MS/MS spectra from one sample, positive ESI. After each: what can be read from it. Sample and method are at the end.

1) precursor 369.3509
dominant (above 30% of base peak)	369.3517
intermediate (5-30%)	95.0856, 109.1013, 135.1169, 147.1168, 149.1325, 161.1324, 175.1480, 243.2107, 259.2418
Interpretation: Ion formula C27H45+; adduct and structure open. Likely class: Steroids and steroid derivatives. Estimated probability 1.00. It comes off at 71.4 min.
Fragment ions: m/z 369.3517 C27H45+ (precursor) | m/z 259.2418 C19H31+ | m/z 243.2107 C18H27+ | m/z 175.1480 C13H19+ | m/z 161.1324 C12H17+ | m/z 149.1325 C11H17+ | m/z 147.1168 C11H15+ | m/z 135.1169 C10H15+ | m/z 109.1013 C8H13+ | m/z 95.0856 C7H11+

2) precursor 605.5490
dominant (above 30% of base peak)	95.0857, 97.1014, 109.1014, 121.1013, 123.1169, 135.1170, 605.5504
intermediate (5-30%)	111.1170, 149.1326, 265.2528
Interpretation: Ion C39H73O4+, likely [M+H-H2O]+ of C39H74O5; structure open. Likely class: Glycerolipids. Estimated probability 0.95. It comes off at 71.6 min.
Fragment ions: m/z 605.5504 C39H73O4+ (precursor) | m/z 265.2528 C18H33O+ | m/z 149.1326 C11H17+ | m/z 135.1170 C10H15+ | m/z 123.1169 C9H15+ | m/z 121.1013 C9H13+ | m/z 111.1170 C8H15+ | m/z 109.1014 C8H13+ | m/z 97.1014 C7H13+ | m/z 95.0857 C7H11+

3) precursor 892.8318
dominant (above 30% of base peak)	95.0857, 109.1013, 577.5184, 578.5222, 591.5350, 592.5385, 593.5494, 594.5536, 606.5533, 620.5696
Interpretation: Lipid: TG 53:1 (C56H106O6, [M+NH4]+). It comes off at 71.9 min.
Fragment ions: m/z 593.5494 C38H73O4+ | m/z 591.5350 C38H71O4+ | m/z 577.5184 C37H69O4+ | m/z 109.1013 C8H13+ | m/z 95.0857 C7H11+

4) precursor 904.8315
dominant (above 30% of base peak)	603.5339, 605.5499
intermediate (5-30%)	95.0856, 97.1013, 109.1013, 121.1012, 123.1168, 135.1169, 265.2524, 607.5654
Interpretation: Lipid: TG 54:2 (C57H106O6, [M+NH4]+). It comes off at 72.0 min.
Fragment ions: m/z 607.5654 C39H75O4+ | m/z 605.5499 C39H73O4+ | m/z 603.5339 C39H71O4+ | m/z 265.2524 C18H33O+ | m/z 135.1169 C10H15+ | m/z 123.1168 C9H15+ | m/z 121.1012 C9H13+ | m/z 109.1013 C8H13+ | m/z 97.1013 C7H13+ | m/z 95.0856 C7H11+

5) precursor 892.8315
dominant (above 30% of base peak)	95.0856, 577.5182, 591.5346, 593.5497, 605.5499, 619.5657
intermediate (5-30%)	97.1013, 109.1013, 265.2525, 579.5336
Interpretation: Lipid: TG 53:1 (C56H106O6, [M+NH4]+). Only the total of carbons and double bonds is known. It comes off at 72.0 min.
Fragment ions: m/z 619.5657 C40H75O4+ | m/z 605.5499 C39H73O4+ | m/z 593.5497 C38H73O4+ | m/z 591.5346 C38H71O4+ | m/z 579.5336 C37H71O4+ | m/z 577.5182 C37H69O4+ | m/z 265.2525 C18H33O+ | m/z 109.1013 C8H13+ | m/z 97.1013 C7H13+ | m/z 95.0856 C7H11+

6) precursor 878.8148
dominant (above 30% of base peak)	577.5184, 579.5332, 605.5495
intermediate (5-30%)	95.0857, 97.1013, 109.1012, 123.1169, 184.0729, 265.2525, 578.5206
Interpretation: triacylglycerol; TG 52:1; C55H104O6; [M+NH4]+. It comes off at 72.1 min.
Fragment ions: m/z 605.5495 C39H73O4+ | m/z 579.5332 C37H71O4+ | m/z 577.5184 C37H69O4+ | m/z 265.2525 C18H33O+ | m/z 123.1169 C9H15+ | m/z 109.1012 C8H13+ | m/z 97.1013 C7H13+ | m/z 95.0857 C7H11+

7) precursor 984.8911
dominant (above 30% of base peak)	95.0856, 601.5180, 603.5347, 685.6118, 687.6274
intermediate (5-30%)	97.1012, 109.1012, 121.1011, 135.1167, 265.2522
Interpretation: Lipid: TG 60:4 (C63H114O6, [M+NH4]+). Only the total of carbons and double bonds is known. It comes off at 72.3 min.
Fragment ions: m/z 687.6274 C45H83O4+ | m/z 685.6118 C45H81O4+ | m/z 603.5347 C39H71O4+ | m/z 601.5180 C39H69O4+ | m/z 265.2522 C18H33O+ | m/z 135.1167 C10H15+ | m/z 121.1011 C9H13+ | m/z 109.1012 C8H13+ | m/z 97.1012 C7H13+ | m/z 95.0856 C7H11+

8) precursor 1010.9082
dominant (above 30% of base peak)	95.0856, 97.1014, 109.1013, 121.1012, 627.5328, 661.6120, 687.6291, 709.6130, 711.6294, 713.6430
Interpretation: Lipid: TG 62:5 (C65H116O6, [M+NH4]+). It comes off at 72.6 min.
Fragment ions: m/z 713.6430 C47H85O4+ | m/z 711.6294 C47H83O4+ | m/z 709.6130 C47H81O4+ | m/z 687.6291 C45H83O4+ | m/z 661.6120 C43H81O4+ | m/z 627.5328 C41H71O4+ | m/z 121.1012 C9H13+ | m/z 109.1013 C8H13+ | m/z 97.1014 C7H13+ | m/z 95.0856 C7H11+

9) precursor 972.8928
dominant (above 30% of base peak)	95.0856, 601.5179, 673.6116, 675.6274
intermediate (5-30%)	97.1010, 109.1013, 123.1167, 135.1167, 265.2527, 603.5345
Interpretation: Level 3: TG 59:3 | C62H114O6 | [M+NH4]+. It comes off at 72.7 min.
Fragment ions: m/z 675.6274 C44H83O4+ | m/z 673.6116 C44H81O4+ | m/z 603.5345 C39H71O4+ | m/z 601.5179 C39H69O4+ | m/z 265.2527 C18H33O+ | m/z 135.1167 C10H15+ | m/z 123.1167 C9H15+ | m/z 109.1013 C8H13+ | m/z 97.1010 C7H13+ | m/z 95.0856 C7H11+

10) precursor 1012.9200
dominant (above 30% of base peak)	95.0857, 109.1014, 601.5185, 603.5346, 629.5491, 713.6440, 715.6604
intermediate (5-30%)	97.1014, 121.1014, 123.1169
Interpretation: [M+NH4]+ of TG 62:4, C65H118O6 (rule-based lipid annotation). It comes off at 73.0 min.
Fragment ions: m/z 715.6604 C47H87O4+ | m/z 713.6440 C47H85O4+ | m/z 629.5491 C41H73O4+ | m/z 603.5346 C39H71O4+ | m/z 601.5185 C39H69O4+ | m/z 123.1169 C9H15+ | m/z 121.1014 C9H13+ | m/z 109.1014 C8H13+ | m/z 97.1014 C7H13+ | m/z 95.0857 C7H11+

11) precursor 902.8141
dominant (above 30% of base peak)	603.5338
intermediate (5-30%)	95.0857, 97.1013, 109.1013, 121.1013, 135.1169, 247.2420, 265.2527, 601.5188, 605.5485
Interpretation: Level 3: TG 54:3 | C57H104O6 | [M+NH4]+. Sum composition; the individual chains are not resolved. It comes off at 73.2 min.
Fragment ions: m/z 605.5485 C39H73O4+ | m/z 603.5338 C39H71O4+ | m/z 601.5188 C39H69O4+ | m/z 265.2527 C18H33O+ | m/z 247.2420 C18H31+ | m/z 135.1169 C10H15+ | m/z 121.1013 C9H13+ | m/z 109.1013 C8H13+ | m/z 97.1013 C7H13+ | m/z 95.0857 C7H11+

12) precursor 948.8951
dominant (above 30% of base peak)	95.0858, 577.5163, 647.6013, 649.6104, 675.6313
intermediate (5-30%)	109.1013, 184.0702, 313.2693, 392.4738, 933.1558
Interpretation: triacylglycerol; TG 57:1; C60H114O6; [M+NH4]+. It comes off at 73.2 min.
Fragment ions: m/z 675.6313 C44H83O4+ | m/z 649.6104 C42H81O4+ | m/z 109.1013 C8H13+ | m/z 95.0858 C7H11+

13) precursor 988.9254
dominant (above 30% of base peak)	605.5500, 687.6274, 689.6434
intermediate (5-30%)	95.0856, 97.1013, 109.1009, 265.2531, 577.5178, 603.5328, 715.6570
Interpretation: Lipid: TG 60:2 (C63H118O6, [M+NH4]+). Only the total of carbons and double bonds is known. It comes off at 73.4 min.
Fragment ions: m/z 715.6570 C47H87O4+ | m/z 689.6434 C45H85O4+ | m/z 687.6274 C45H83O4+ | m/z 605.5500 C39H73O4+ | m/z 603.5328 C39H71O4+ | m/z 577.5178 C37H69O4+ | m/z 265.2531 C18H33O+ | m/z 109.1009 C8H13+ | m/z 97.1013 C7H13+ | m/z 95.0856 C7H11+

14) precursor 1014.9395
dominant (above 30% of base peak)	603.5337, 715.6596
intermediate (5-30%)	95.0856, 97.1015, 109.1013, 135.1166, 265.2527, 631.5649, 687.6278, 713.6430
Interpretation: Level 3: TG 62:3 | C65H120O6 | [M+NH4]+. It comes off at 73.4 min.
Fragment ions: m/z 715.6596 C47H87O4+ | m/z 713.6430 C47H85O4+ | m/z 687.6278 C45H83O4+ | m/z 631.5649 C41H75O4+ | m/z 603.5337 C39H71O4+ | m/z 265.2527 C18H33O+ | m/z 135.1166 C10H15+ | m/z 109.1013 C8H13+ | m/z 97.1015 C7H13+ | m/z 95.0856 C7H11+

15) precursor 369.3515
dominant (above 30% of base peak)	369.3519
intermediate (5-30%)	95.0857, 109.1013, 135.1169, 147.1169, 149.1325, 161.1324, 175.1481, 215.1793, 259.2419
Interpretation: Ion formula C27H45+; adduct and structure open. Likely class: Steroids and steroid derivatives. Estimated probability 1.00. It comes off at 73.6 min.
Fragment ions: m/z 369.3519 C27H45+ (precursor) | m/z 259.2419 C19H31+ | m/z 215.1793 C16H23+ | m/z 175.1481 C13H19+ | m/z 161.1324 C12H17+ | m/z 149.1325 C11H17+ | m/z 147.1169 C11H15+ | m/z 135.1169 C10H15+ | m/z 109.1013 C8H13+ | m/z 95.0857 C7H11+

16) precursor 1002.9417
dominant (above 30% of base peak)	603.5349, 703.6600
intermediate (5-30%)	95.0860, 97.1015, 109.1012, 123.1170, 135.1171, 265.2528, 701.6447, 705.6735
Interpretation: Lipid: TG 61:2 (C64H120O6, [M+NH4]+). Only the total of carbons and double bonds is known. It comes off at 73.8 min.
Fragment ions: m/z 705.6735 C46H89O4+ | m/z 703.6600 C46H87O4+ | m/z 701.6447 C46H85O4+ | m/z 603.5349 C39H71O4+ | m/z 265.2528 C18H33O+ | m/z 135.1171 C10H15+ | m/z 123.1170 C9H15+ | m/z 109.1012 C8H13+ | m/z 97.1015 C7H13+ | m/z 95.0860 C7H11+

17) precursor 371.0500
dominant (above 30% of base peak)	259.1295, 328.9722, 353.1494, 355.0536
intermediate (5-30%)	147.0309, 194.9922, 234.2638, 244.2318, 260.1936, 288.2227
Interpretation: Unknown. It comes off at 74.0 min.

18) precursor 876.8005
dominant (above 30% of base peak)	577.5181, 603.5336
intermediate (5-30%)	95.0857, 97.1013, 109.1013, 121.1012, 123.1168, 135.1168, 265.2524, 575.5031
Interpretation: triacylglycerol; TG 52:2; C55H102O6; [M+NH4]+. Sum composition; the individual chains are not resolved. It comes off at 74.1 min.
Fragment ions: m/z 603.5336 C39H71O4+ | m/z 577.5181 C37H69O4+ | m/z 575.5031 C37H67O4+ | m/z 265.2524 C18H33O+ | m/z 135.1168 C10H15+ | m/z 123.1168 C9H15+ | m/z 121.1012 C9H13+ | m/z 109.1013 C8H13+ | m/z 97.1013 C7H13+ | m/z 95.0857 C7H11+

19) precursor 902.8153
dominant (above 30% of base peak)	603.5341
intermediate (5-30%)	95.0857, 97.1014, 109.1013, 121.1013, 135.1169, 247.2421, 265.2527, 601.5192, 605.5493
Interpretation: Level 3: TG 54:3 | C57H104O6 | [M+NH4]+. Only the total of carbons and double bonds is known. It comes off at 74.1 min.
Fragment ions: m/z 605.5493 C39H73O4+ | m/z 603.5341 C39H71O4+ | m/z 601.5192 C39H69O4+ | m/z 265.2527 C18H33O+ | m/z 247.2421 C18H31+ | m/z 135.1169 C10H15+ | m/z 121.1013 C9H13+ | m/z 109.1013 C8H13+ | m/z 97.1014 C7H13+ | m/z 95.0857 C7H11+

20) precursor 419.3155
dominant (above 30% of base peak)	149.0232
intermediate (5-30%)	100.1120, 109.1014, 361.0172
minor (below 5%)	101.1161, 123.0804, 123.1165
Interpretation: Ion C26H43O4+, likely [M+H]+ of C26H42O4; structure open. Estimated probability 0.97. It comes off at 74.2 min.
Fragment ions: m/z 149.0232 C8H5O3+ | m/z 123.1165 C9H15+ | m/z 109.1014 C8H13+
Ranked candidates for C26H42O4 [M+H]+: Diisononyl phthalate, CC(C)CCCCCCOC(=O)c1ccccc1C(=O)OCCCCCCC(C)C (30%) | Octyl decyl phthalate, CCCCCCCCCCOC(=O)c1ccccc1C(=O)OCCCCCCCC (4%) | Dinonyl phthalate, CCCCCCCCCOC(=O)c1ccccc1C(=O)OCCCCCCCCC (3%) | other (63%)

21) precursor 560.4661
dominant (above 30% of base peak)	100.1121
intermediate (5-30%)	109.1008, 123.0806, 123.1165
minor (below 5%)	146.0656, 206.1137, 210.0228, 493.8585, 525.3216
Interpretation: Ion formula C35H62NO4+; adduct and structure open. Estimated probability 0.94. It comes off at 74.3 min.
Fragment ions: m/z 123.1165 C9H15+ | m/z 123.0806 C8H11O+ | m/z 109.1008 C8H13+ | m/z 100.1121 C6H14N+

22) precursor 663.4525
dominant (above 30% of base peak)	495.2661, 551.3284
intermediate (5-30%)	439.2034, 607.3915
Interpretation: Neutral formula C42H63O4P ([M+H]+); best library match Tris(2,4-di-tert-butylphenyl)phosphate, SMILES CC(C)(C)c1ccc(OP(=O)(Oc2ccc(C(C)(C)C)cc2C(C)(C)C)Oc2ccc(C(C)(C)C)cc2C(C)(C)C)c(C(C)(C)C)c1. It comes off at 74.9 min.
Fragment ions: m/z 607.3915 C38H56O4P+ (loss of C4H8) | m/z 551.3284 C34H48O4P+ | m/z 495.2661 C30H40O4P+ | m/z 439.2034 C26H32O4P+

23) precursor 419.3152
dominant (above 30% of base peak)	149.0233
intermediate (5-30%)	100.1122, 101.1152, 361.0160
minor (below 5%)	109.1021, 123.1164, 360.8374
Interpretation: Ion C26H43O4+, likely [M+H]+ of C26H42O4; structure open. Likely class: Benzene and substituted derivatives. Estimated probability 0.97. It comes off at 75.2 min.
Fragment ions: m/z 149.0233 C8H5O3+
Ranked candidates for C26H42O4 [M+H]+: Diisononyl phthalate, CC(C)CCCCCCOC(=O)c1ccccc1C(=O)OCCCCCCC(C)C (30%) | Octyl decyl phthalate, CCCCCCCCCCOC(=O)c1ccccc1C(=O)OCCCCCCCC (4%) | Dinonyl phthalate, CCCCCCCCCOC(=O)c1ccccc1C(=O)OCCCCCCCCC (3%) | other (63%)

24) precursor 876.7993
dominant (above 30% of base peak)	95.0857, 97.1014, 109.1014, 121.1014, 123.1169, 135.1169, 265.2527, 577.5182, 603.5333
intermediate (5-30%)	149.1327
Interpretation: [M+NH4]+ of TG 52:2, C55H102O6 (rule-based lipid annotation). Sum composition; the individual chains are not resolved. It comes off at 75.3 min.
Fragment ions: m/z 603.5333 C39H71O4+ | m/z 577.5182 C37H69O4+ | m/z 265.2527 C18H33O+ | m/z 149.1327 C11H17+ | m/z 135.1169 C10H15+ | m/z 123.1169 C9H15+ | m/z 121.1014 C9H13+ | m/z 109.1014 C8H13+ | m/z 97.1014 C7H13+ | m/z 95.0857 C7H11+

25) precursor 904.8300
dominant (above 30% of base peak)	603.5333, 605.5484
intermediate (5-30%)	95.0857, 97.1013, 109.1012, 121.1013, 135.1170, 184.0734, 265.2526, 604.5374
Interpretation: Lipid: TG 54:2 (C57H106O6, [M+NH4]+). It comes off at 75.8 min.
Fragment ions: m/z 605.5484 C39H73O4+ | m/z 603.5333 C39H71O4+ | m/z 265.2526 C18H33O+ | m/z 135.1170 C10H15+ | m/z 121.1013 C9H13+ | m/z 109.1012 C8H13+ | m/z 97.1013 C7H13+ | m/z 95.0857 C7H11+

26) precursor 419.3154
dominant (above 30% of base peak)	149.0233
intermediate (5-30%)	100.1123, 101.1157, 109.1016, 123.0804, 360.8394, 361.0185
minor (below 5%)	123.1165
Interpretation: Ion C26H43O4+, likely [M+H]+ of C26H42O4; structure open. Estimated probability 0.97. It comes off at 76.2 min.
Fragment ions: m/z 149.0233 C8H5O3+ | m/z 123.0804 C8H11O+ | m/z 109.1016 C8H13+
Ranked candidates for C26H42O4 [M+H]+: Diisononyl phthalate, CC(C)CCCCCCOC(=O)c1ccccc1C(=O)OCCCCCCC(C)C (30%) | Octyl decyl phthalate, CCCCCCCCCCOC(=O)c1ccccc1C(=O)OCCCCCCCC (4%) | Dinonyl phthalate, CCCCCCCCCOC(=O)c1ccccc1C(=O)OCCCCCCCCC (3%) | other (63%)

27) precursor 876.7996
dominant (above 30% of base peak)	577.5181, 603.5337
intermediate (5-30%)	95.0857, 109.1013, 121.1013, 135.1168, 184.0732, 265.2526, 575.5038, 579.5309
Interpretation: [M+NH4]+ of TG 52:2, C55H102O6 (rule-based lipid annotation). It comes off at 76.3 min.
Fragment ions: m/z 603.5337 C39H71O4+ | m/z 577.5181 C37H69O4+ | m/z 575.5038 C37H67O4+ | m/z 265.2526 C18H33O+ | m/z 135.1168 C10H15+ | m/z 121.1013 C9H13+ | m/z 109.1013 C8H13+ | m/z 95.0857 C7H11+

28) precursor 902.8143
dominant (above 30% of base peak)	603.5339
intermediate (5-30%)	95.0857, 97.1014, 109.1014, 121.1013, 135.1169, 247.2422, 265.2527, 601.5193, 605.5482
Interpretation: [M+NH4]+ of TG 54:3, C57H104O6 (rule-based lipid annotation). Sum composition; the individual chains are not resolved. It comes off at 76.4 min.
Fragment ions: m/z 605.5482 C39H73O4+ | m/z 603.5339 C39H71O4+ | m/z 601.5193 C39H69O4+ | m/z 265.2527 C18H33O+ | m/z 247.2422 C18H31+ | m/z 135.1169 C10H15+ | m/z 121.1013 C9H13+ | m/z 109.1014 C8H13+ | m/z 97.1014 C7H13+ | m/z 95.0857 C7H11+

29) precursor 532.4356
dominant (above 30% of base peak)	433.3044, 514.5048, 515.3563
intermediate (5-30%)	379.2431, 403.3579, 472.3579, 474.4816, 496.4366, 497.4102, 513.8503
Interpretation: Unassigned. It comes off at 76.6 min.

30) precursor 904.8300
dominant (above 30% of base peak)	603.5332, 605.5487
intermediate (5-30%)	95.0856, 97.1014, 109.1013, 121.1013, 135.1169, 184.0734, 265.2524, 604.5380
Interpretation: Lipid: TG 54:2 (C57H106O6, [M+NH4]+). It comes off at 76.8 min.
Fragment ions: m/z 605.5487 C39H73O4+ | m/z 603.5332 C39H71O4+ | m/z 265.2524 C18H33O+ | m/z 135.1169 C10H15+ | m/z 121.1013 C9H13+ | m/z 109.1013 C8H13+ | m/z 97.1014 C7H13+ | m/z 95.0856 C7H11+

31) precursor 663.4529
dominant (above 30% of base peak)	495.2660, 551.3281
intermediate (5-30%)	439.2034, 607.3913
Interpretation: [M+H]+ of Tris(2,4-di-tert-butylphenyl)phosphate (C42H63O4P); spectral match. CC(C)(C)c1ccc(OP(=O)(Oc2ccc(C(C)(C)C)cc2C(C)(C)C)Oc2ccc(C(C)(C)C)cc2C(C)(C)C)c(C(C)(C)C)c1 A positional isomer or stereoisomer could give the same spectrum. It comes off at 76.9 min.
Fragment ions: m/z 607.3913 C38H56O4P+ (loss of C4H8) | m/z 551.3281 C34H48O4P+ | m/z 495.2660 C30H40O4P+ | m/z 439.2034 C26H32O4P+

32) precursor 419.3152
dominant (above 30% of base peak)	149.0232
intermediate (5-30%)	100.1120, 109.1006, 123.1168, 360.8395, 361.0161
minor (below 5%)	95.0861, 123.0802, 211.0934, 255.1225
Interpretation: Ion C26H43O4+, likely [M+H]+ of C26H42O4; structure open. Likely class: Benzene and substituted derivatives. Estimated probability 0.96. It comes off at 77.3 min.
Fragment ions: m/z 149.0232 C8H5O3+ | m/z 123.1168 C9H15+ | m/z 123.0802 C8H11O+ | m/z 109.1006 C8H13+ | m/z 95.0861 C7H11+
Ranked candidates for C26H42O4 [M+H]+: Diisononyl phthalate, CC(C)CCCCCCOC(=O)c1ccccc1C(=O)OCCCCCCC(C)C (30%) | Octyl decyl phthalate, CCCCCCCCCCOC(=O)c1ccccc1C(=O)OCCCCCCCC (4%) | Dinonyl phthalate, CCCCCCCCCOC(=O)c1ccccc1C(=O)OCCCCCCCCC (3%) | other (63%)

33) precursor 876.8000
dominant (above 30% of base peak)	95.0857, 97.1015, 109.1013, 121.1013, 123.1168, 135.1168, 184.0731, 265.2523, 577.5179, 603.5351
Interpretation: [M+NH4]+ of TG 52:2, C55H102O6 (rule-based lipid annotation). It comes off at 77.3 min.
Fragment ions: m/z 603.5351 C39H71O4+ | m/z 577.5179 C37H69O4+ | m/z 265.2523 C18H33O+ | m/z 135.1168 C10H15+ | m/z 123.1168 C9H15+ | m/z 121.1013 C9H13+ | m/z 109.1013 C8H13+ | m/z 97.1015 C7H13+ | m/z 95.0857 C7H11+

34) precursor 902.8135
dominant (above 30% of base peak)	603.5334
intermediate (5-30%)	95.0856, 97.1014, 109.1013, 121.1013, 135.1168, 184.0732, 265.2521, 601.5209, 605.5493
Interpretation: triacylglycerol; TG 54:3; C57H104O6; [M+NH4]+. It comes off at 77.5 min.
Fragment ions: m/z 605.5493 C39H73O4+ | m/z 603.5334 C39H71O4+ | m/z 601.5209 C39H69O4+ | m/z 265.2521 C18H33O+ | m/z 135.1168 C10H15+ | m/z 121.1013 C9H13+ | m/z 109.1013 C8H13+ | m/z 97.1014 C7H13+ | m/z 95.0856 C7H11+

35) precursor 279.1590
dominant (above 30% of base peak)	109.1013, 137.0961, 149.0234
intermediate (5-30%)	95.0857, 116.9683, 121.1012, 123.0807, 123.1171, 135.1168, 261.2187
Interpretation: Ion C16H23O4+, likely [M+H]+ of C16H22O4; structure open. Likely class: Benzene and substituted derivatives. Estimated probability 0.98. It comes off at 77.8 min.
Fragment ions: m/z 149.0234 C8H5O3+ | m/z 137.0961 C9H13O+ | m/z 135.1168 C10H15+ | m/z 123.1171 C9H15+ | m/z 123.0807 C8H11O+ | m/z 121.1012 C9H13+ | m/z 109.1013 C8H13+ | m/z 95.0857 C7H11+
Ranked candidates for C16H22O4 [M+H]+: Dibutyl phthalate, CCCCOC(=O)c1ccccc1C(=O)OCCCC (12%) | other (88%)

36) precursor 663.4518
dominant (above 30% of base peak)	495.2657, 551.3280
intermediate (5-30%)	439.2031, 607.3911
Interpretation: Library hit: Tris(2,4-di-tert-butylphenyl)phosphate; C42H63O4P; [M+H]+; CC(C)(C)c1ccc(OP(=O)(Oc2ccc(C(C)(C)C)cc2C(C)(C)C)Oc2ccc(C(C)(C)C)cc2C(C)(C)C)c(C(C)(C)C)c1. Stereochemistry is not determined. It comes off at 78.0 min.
Fragment ions: m/z 607.3911 C38H56O4P+ (loss of C4H8) | m/z 551.3280 C34H48O4P+ | m/z 495.2657 C30H40O4P+ | m/z 439.2031 C26H32O4P+

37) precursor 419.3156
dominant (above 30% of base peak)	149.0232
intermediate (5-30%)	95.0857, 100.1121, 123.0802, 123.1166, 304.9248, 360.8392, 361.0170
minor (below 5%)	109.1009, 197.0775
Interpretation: Ion C26H43O4+, likely [M+H]+ of C26H42O4; structure open. Likely class: Benzene and substituted derivatives. Estimated probability 0.95. It comes off at 79.3 min.
Fragment ions: m/z 149.0232 C8H5O3+ | m/z 123.1166 C9H15+ | m/z 123.0802 C8H11O+ | m/z 109.1009 C8H13+ | m/z 95.0857 C7H11+
Ranked candidates for C26H42O4 [M+H]+: Diisononyl phthalate, CC(C)CCCCCCOC(=O)c1ccccc1C(=O)OCCCCCCC(C)C (30%) | Octyl decyl phthalate, CCCCCCCCCCOC(=O)c1ccccc1C(=O)OCCCCCCCC (4%) | Dinonyl phthalate, CCCCCCCCCOC(=O)c1ccccc1C(=O)OCCCCCCCCC (3%) | other (63%)

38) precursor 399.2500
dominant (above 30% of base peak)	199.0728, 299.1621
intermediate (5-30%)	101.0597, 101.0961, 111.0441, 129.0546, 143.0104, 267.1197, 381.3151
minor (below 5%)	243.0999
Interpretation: Tentative: Tri(butoxyethyl)phosphate (C18H39O7P, [M+H]+), CCCCOCCOP(=O)(OCCOCCCC)OCCOCCCC, or a close isomer. It comes off at 83.0 min.
Fragment ions: m/z 299.1621 C12H28O6P+ | m/z 243.0999 C8H20O6P+ | m/z 199.0728 C6H16O5P+ | m/z 143.0104 C2H8O5P+ | m/z 101.0961 C6H13O+

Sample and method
Organism or sample type: Mus musculus
Instrument: LTQ Orbitrap Velos
This injection: material: lung; method: lipidomics LC-MS/MS positive mode, LTQ Orbitrap Velos; time: 7 days
Study: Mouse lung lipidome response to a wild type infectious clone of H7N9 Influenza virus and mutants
